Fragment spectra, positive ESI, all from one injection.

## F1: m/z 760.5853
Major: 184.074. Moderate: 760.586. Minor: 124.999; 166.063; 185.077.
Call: Fragments are those of a phosphatidylcholine. Mass fits PC 34:1, C42H82NO8P, as [M+H]+. Observed at 7.2 min.
Peak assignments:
- 184.074 = C5H15NO4P+
- 760.586 = C42H83NO8P+ precursor

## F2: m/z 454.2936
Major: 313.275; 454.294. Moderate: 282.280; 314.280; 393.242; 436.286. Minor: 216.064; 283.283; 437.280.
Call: lysophosphatidylethanolamine; LPE 16:0; C21H44NO7P; [M+H]+. Observed at 7.3 min.
Peak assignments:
- 216.064 = C5H15NO6P+
- 282.280 = C18H36NO+ (C3H9O6P lost)
- 313.275 = C19H37O3+ (C2H8NO4P lost)
- 393.242 = C19H38O6P+ (C2H7NO lost)
- 436.286 = C21H43NO6P+ (H2O lost)
- 454.294 = C21H45NO7P+ precursor

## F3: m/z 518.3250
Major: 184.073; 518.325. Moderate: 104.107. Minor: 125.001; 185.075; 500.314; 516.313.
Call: Fragments are those of a lysophosphatidylcholine. Mass fits LPC 18:3, C26H48NO7P, as [M+H]+. Observed at 6.7 min.
Peak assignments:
- 104.107 = C5H14NO+
- 125.001 = C2H6O4P+
- 184.073 = C5H15NO4P+
- 500.314 = C26H47NO6P+ (H2O lost)
- 518.325 = C26H49NO7P+ precursor

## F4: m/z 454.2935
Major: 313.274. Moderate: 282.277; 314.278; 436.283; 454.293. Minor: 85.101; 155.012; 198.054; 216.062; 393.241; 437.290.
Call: Level 3: LPE 16:0 | C21H44NO7P | [M+H]+. Observed at 7.3 min.
Peak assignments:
- 198.054 = C5H13NO5P+
- 313.274 = C19H37O3+ (C2H8NO4P lost)
- 393.241 = C19H38O6P+ (C2H7NO lost)
- 436.283 = C21H43NO6P+ (H2O lost)
- 454.293 = C21H45NO7P+ precursor

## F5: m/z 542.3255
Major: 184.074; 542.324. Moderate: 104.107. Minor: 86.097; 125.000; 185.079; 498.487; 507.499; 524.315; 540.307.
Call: Level 3: LPC 20:5 | C28H48NO7P | [M+H]+. Observed at 6.7 min.
Peak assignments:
- 86.097 = C5H12N+
- 104.107 = C5H14NO+
- 125.000 = C2H6O4P+
- 184.074 = C5H15NO4P+
- 524.315 = C28H47NO6P+ (H2O lost)
- 542.324 = C28H49NO7P+ precursor

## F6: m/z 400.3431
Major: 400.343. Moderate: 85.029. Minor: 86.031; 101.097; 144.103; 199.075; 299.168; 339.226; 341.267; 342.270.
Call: CAR 16:0, C23H45NO4, [M+H]+; acylcarnitine by its class-specific fragments. Observed at 7.7 min.
Peak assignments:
- 85.029 = C4H5O2+
- 101.097 = C6H13O+
- 144.103 = C7H14NO2+
- 400.343 = C23H46NO4+ precursor

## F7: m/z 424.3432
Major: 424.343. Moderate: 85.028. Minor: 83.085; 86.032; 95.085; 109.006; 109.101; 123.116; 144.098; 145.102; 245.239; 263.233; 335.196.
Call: The ion is C25H46NO4+. Likely class: Fatty Acyls. Observed at 7.4 min.
Peak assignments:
- 83.085 = C6H11+
- 85.028 = C4H5O2+
- 95.085 = C7H11+
- 109.101 = C8H13+
- 424.343 = C25H46NO4+ precursor

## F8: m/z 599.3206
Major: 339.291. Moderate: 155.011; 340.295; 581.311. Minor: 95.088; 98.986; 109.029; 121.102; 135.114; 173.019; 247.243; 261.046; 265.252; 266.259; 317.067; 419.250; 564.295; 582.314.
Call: Likely formula C27H51O12P ([M+H]+, ion C27H52O12P+). Likely class: Glycerophospholipids. Observed at 7.5 min.
Peak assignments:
- 109.029 = C6H5O2+
- 121.102 = C9H13+
- 155.011 = C3H8O5P+
- 247.243 = C18H31+
- 265.252 = C18H33O+
- 339.291 = C21H39O3+
- 581.311 = C27H50O11P+ (H2O lost)

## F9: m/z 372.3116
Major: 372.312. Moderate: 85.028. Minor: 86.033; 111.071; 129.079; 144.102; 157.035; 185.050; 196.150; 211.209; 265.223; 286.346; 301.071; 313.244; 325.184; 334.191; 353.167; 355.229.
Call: The ion is C21H42NO4+. Likely class: Fatty Acyls. Observed at 6.8 min.
Peak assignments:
- 85.028 = C4H5O2+
- 144.102 = C7H14NO2+
- 372.312 = C21H42NO4+ precursor

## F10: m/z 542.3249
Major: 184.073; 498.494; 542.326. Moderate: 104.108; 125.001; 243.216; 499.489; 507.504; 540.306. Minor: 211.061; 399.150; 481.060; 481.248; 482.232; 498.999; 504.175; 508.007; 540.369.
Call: LPC 20:5, C28H48NO7P, [M+H]+; lysophosphatidylcholine by its class-specific fragments. Observed at 6.7 min.
Peak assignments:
- 104.108 = C5H14NO+
- 125.001 = C2H6O4P+
- 184.073 = C5H15NO4P+
- 542.326 = C28H49NO7P+ precursor

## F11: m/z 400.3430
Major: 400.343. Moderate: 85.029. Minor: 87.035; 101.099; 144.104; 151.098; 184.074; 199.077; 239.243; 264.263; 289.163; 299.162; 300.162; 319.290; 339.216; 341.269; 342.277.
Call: The ion is C23H46NO4+. Likely class: Fatty Acyls. Observed at 7.7 min.
Peak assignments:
- 85.029 = C4H5O2+
- 151.098 = C6H15O4+
- 341.269 = C20H37O4+ (C3H9N lost)
- 400.343 = C23H46NO4+ precursor

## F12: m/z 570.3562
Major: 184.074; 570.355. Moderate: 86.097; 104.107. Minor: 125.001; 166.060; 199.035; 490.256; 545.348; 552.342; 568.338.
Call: [M+H]+ of LPC 22:5, C30H52NO7P (rule-based lipid annotation). Observed at 7.5 min.
Peak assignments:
- 86.097 = C5H12N+
- 104.107 = C5H14NO+
- 125.001 = C2H6O4P+
- 184.074 = C5H15NO4P+
- 570.355 = C30H53NO7P+ precursor

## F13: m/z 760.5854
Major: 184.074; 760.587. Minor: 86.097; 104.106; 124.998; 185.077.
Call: Lipid: PC 34:1 (C42H82NO8P, [M+H]+). Only the total of carbons and double bonds is known. Observed at 7.5 min.
Peak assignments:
- 86.097 = C5H12N+
- 184.074 = C5H15NO4P+
- 760.587 = C42H83NO8P+ precursor

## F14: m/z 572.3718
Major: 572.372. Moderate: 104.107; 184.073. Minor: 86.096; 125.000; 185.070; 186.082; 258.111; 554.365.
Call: Level 3: LPC 22:4 | C30H54NO7P | [M+H]+. Observed at 7.8 min.
Peak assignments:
- 86.096 = C5H12N+
- 104.107 = C5H14NO+
- 125.000 = C2H6O4P+
- 184.073 = C5H15NO4P+
- 554.365 = C30H53NO6P+ (H2O lost)
- 572.372 = C30H55NO7P+ precursor

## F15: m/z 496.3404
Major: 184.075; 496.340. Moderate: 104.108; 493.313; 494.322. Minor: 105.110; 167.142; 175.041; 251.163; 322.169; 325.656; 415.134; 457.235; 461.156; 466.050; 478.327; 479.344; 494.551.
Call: Fragments are those of a lysophosphatidylcholine. Mass fits LPC 16:0, C24H50NO7P, as [M+H]+. Observed at 7.7 min.
Peak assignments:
- 104.108 = C5H14NO+
- 184.075 = C5H15NO4P+
- 251.163 = C15H23O3+
- 496.340 = C24H51NO7P+ precursor

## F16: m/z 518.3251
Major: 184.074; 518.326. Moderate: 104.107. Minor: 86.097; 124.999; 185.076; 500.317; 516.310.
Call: LPC 18:3, C26H48NO7P, [M+H]+; lysophosphatidylcholine by its class-specific fragments. Observed at 6.6 min.
Peak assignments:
- 86.097 = C5H12N+
- 104.107 = C5H14NO+
- 124.999 = C2H6O4P+
- 184.074 = C5H15NO4P+
- 500.317 = C26H47NO6P+ (H2O lost)
- 518.326 = C26H49NO7P+ precursor

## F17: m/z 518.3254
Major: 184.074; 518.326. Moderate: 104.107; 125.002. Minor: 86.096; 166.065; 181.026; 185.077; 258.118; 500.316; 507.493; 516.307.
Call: Level 3: LPC 18:3 | C26H48NO7P | [M+H]+. The chain is known only by its carbons and double bonds. Observed at 6.7 min.
Peak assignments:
- 86.096 = C5H12N+
- 104.107 = C5H14NO+
- 166.065 = C12H8N+
- 184.074 = C5H15NO4P+
- 518.326 = C26H49NO7P+ precursor

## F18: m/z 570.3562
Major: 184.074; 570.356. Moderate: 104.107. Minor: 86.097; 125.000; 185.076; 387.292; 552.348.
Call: LPC 22:5, C30H52NO7P, [M+H]+; lysophosphatidylcholine by its class-specific fragments. Observed at 7.3 min.
Peak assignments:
- 86.097 = C5H12N+
- 104.107 = C5H14NO+
- 125.000 = C2H6O4P+
- 184.074 = C5H15NO4P+
- 552.348 = C30H51NO6P+ (H2O lost)
- 570.356 = C30H53NO7P+ precursor

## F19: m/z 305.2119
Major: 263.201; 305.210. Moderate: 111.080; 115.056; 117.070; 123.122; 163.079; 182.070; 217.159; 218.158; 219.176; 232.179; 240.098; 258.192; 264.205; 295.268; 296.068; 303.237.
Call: The ion is C19H29O3+. Observed at 7.5 min.
Peak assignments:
- 111.080 = C7H11O+ (C12H18O2 lost)
- 117.070 = C9H9+ (C10H20O3 lost)
- 217.159 = C15H21O+ (C4H8O2 lost)
- 219.176 = C15H23O+ (C4H6O2 lost)
- 263.201 = C17H27O2+ (C2H2O lost)
- 305.210 = C19H29O3+ precursor

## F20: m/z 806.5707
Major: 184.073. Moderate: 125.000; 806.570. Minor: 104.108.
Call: PC 38:6, C46H80NO8P, [M+H]+; phosphatidylcholine by its class-specific fragments. Observed at 7.5 min.
Peak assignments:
- 104.108 = C5H14NO+
- 125.000 = C2H6O4P+
- 184.073 = C5H15NO4P+
- 806.570 = C46H81NO8P+ precursor

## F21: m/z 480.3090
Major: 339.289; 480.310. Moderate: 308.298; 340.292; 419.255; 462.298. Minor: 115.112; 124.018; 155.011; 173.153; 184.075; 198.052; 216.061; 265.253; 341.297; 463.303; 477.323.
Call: lysophosphatidylethanolamine; LPE 18:1; C23H46NO7P; [M+H]+. Observed at 7.5 min.
Peak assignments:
- 115.112 = C7H15O+
- 265.253 = C18H33O+
- 308.298 = C20H38NO+ (C3H9O6P lost)
- 339.289 = C21H39O3+ (C2H8NO4P lost)
- 419.255 = C21H40O6P+ (C2H7NO lost)
- 462.298 = C23H45NO6P+ (H2O lost)
- 480.310 = C23H47NO7P+ precursor

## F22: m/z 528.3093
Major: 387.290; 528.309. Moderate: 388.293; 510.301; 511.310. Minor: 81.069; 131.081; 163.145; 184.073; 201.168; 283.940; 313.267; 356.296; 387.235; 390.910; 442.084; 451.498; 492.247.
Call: Ion formula probably C27H47NO7P+. Observed at 7.2 min.
Peak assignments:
- 81.069 = C6H9+
- 184.073 = C5H15NO4P+
- 356.296 = C24H38NO+ (C3H9O6P lost)
- 387.290 = C25H39O3+ (C2H8NO4P lost)
- 510.301 = C27H45NO6P+ (H2O lost)
- 511.310 = C27H46NO6P+•
- 528.309 = C27H47NO7P+ precursor

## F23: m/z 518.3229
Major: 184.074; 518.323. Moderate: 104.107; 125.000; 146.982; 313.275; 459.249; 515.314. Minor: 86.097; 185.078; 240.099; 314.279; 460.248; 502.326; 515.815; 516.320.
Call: The ion is C24H50NNaO7P+. Observed at 7.2 min.
Peak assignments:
- 86.097 = C5H12N+
- 104.107 = C5H14NO+
- 146.982 = C2H5NaO4P+
- 313.275 = C19H37O3+
- 459.249 = C21H41NaO7P+ (C3H9N lost)
- 460.248 = C20H40NNaO7P+ (C4H10 lost)

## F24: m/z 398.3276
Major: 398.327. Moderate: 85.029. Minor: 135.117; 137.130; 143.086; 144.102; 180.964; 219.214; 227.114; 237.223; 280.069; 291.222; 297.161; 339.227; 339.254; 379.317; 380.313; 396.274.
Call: Fragments are those of a acylcarnitine. Mass fits CAR 16:1, C23H43NO4, as [M+H]+. Observed at 7.1 min.
Peak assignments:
- 85.029 = C4H5O2+
- 135.117 = C10H15+
- 143.086 = C11H11+
- 144.102 = C7H14NO2+
- 237.223 = C16H29O+ (C7H15NO3 lost)
- 339.254 = C20H35O4+ (C3H9N lost)
- 398.327 = C23H44NO4+ precursor

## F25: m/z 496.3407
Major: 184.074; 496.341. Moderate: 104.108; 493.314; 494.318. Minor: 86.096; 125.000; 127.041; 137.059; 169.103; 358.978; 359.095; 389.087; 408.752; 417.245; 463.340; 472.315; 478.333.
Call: LPC 16:0, C24H50NO7P, [M+H]+; lysophosphatidylcholine by its class-specific fragments. Observed at 7.7 min.
Peak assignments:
- 104.108 = C5H14NO+
- 125.000 = C2H6O4P+
- 184.074 = C5H15NO4P+
- 478.333 = C24H49NO6P+ (H2O lost)
- 496.341 = C24H51NO7P+ precursor

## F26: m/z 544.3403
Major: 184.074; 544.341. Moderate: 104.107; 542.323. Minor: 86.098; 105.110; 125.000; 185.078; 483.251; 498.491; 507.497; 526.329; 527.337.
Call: lysophosphatidylcholine; LPC 20:4; C28H50NO7P; [M+H]+. The chain is known only by its carbons and double bonds. Observed at 7.1 min.
Peak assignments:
- 86.098 = C5H12N+
- 104.107 = C5H14NO+
- 125.000 = C2H6O4P+
- 184.074 = C5H15NO4P+
- 526.329 = C28H49NO6P+ (H2O lost)
- 544.341 = C28H51NO7P+ precursor

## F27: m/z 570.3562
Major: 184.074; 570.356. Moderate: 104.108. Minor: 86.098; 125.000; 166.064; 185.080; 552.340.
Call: Likely formula C30H52NO7P ([M+H]+, ion C30H53NO7P+). Likely class: Glycerophospholipids. Observed at 7.5 min.
Peak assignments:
- 104.108 = C5H14NO+
- 125.000 = C2H6O4P+
- 166.064 = C5H13NO3P+
- 184.074 = C5H15NO4P+
- 570.356 = C30H53NO7P+ precursor

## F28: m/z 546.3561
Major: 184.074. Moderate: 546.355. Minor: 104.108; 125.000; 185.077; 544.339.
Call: lysophosphatidylcholine; LPC 20:3; C28H52NO7P; [M+H]+. Observed at 7.2 min.
Peak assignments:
- 125.000 = C2H6O4P+
- 184.074 = C5H15NO4P+
- 546.355 = C28H53NO7P+ precursor

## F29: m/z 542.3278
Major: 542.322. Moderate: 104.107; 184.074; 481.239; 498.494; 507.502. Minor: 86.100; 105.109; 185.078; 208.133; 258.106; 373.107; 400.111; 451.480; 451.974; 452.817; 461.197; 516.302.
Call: Fragments are those of a lysophosphatidylcholine. Mass fits LPC 20:5, C28H48NO7P, as [M+H]+. Observed at 6.7 min.
Peak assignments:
- 104.107 = C5H14NO+
- 184.074 = C5H15NO4P+
- 208.133 = C12H18NO2+
- 542.322 = C28H49NO7P+ precursor

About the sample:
Species: Homo sapiens
Instrument: maXis 4G
Preparation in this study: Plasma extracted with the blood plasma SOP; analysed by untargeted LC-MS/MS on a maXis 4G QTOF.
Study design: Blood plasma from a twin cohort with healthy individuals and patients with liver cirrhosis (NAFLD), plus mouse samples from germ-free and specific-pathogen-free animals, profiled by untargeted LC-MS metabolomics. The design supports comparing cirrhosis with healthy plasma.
Material: blood plasma
Clinical group: liver cirrhosis
Dataset: Nobel twin study blood plasma
Keywords: blood, serum, twins, NAFLD, Cirrhosis
